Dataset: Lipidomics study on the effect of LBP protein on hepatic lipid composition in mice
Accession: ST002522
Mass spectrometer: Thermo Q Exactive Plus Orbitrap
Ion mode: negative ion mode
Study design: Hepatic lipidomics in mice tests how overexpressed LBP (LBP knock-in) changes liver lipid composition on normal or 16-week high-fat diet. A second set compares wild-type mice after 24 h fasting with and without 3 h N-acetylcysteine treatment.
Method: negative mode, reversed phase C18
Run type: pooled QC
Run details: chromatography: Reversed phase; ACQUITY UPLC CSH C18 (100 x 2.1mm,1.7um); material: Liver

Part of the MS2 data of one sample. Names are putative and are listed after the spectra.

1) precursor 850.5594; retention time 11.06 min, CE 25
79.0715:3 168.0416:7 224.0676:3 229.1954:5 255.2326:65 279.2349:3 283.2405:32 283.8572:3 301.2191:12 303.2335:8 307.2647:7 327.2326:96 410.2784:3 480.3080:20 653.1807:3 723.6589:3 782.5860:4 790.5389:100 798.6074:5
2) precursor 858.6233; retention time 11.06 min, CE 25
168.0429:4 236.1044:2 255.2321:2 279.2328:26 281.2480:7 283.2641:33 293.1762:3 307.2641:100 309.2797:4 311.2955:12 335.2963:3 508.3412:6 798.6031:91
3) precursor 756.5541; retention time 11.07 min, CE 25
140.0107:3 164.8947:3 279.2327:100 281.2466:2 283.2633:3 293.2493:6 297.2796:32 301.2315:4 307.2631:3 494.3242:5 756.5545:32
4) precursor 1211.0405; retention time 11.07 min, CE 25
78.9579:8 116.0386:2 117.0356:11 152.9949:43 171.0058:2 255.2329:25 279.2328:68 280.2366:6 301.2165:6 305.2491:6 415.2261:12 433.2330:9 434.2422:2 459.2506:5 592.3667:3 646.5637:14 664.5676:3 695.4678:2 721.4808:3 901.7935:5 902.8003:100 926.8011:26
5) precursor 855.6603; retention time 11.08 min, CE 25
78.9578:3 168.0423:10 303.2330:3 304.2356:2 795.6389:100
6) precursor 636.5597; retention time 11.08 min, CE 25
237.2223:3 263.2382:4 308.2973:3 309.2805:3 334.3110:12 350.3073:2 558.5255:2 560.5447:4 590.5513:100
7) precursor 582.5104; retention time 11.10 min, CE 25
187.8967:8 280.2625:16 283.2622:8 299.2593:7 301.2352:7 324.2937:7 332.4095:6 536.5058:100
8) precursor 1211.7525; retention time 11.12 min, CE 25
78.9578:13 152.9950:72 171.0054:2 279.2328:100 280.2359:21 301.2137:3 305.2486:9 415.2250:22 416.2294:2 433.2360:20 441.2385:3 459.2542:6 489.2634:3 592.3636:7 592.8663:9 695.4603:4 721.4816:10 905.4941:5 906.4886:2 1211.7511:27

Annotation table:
1 (850.5594): PC 16:0_22:6, C46H80NO8P, [M+HCOO]-; phosphatidylcholine by its class-specific fragments.
Fragment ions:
  790.5389 C45H77NO8P- (loss of C2H4O2)
  480.3080 C23H47NO7P-
  327.2326 C22H31O2-
  307.2647 C20H35O2-
  303.2335 C20H31O2-
  255.2326 C16H31O2-
  229.1954 C17H25-
2 (858.6233): Level 3: PC 38:2 | C46H88NO8P | [M+HCOO]-. Sum composition; the individual chains are not resolved.
Fragment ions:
  798.6031 C45H85NO8P- (loss of C2H4O2)
  508.3412 C25H51NO7P-
  311.2955 C20H39O2-
  309.2797 C20H37O2-
  307.2641 C20H35O2-
  283.2641 C18H35O2-
  281.2480 C18H33O2-
  279.2328 C18H31O2-
3 (756.5541): Level 3: PE 18:2_19:0 | C42H80NO8P | [M-H]-.
Fragment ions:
  756.5545 C42H79NO8P- (precursor)
  494.3242 C24H49NO7P-
  297.2796 C19H37O2-
  293.2493 C19H33O2-
  279.2327 C18H31O2-
4 (1211.0405): Unknown.
5 (855.6603): sphingomyelin; SM 42:3;O2; C47H91N2O6P; [M+HCOO]-. Sum composition; the individual chains are not resolved.
Fragment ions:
  795.6389 C46H88N2O6P- (loss of C2H4O2)
  168.0423 C4H11NO4P-
6 (636.5597): Ion formula C39H74NO5-; adduct and structure open. Class: Sphingolipids.
Fragment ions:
  590.5513 C38H72NO3- (loss of CH2O2)
  334.3110 C22H40NO-
  263.2382 C18H31O-
7 (582.5104): Ion formula C35H68NO5-; adduct and structure open. Class: Sphingolipids.
Fragment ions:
  536.5058 C34H66NO3- (loss of CH2O2)
  299.2593 C18H35O3-
8 (1211.7525): Unknown.
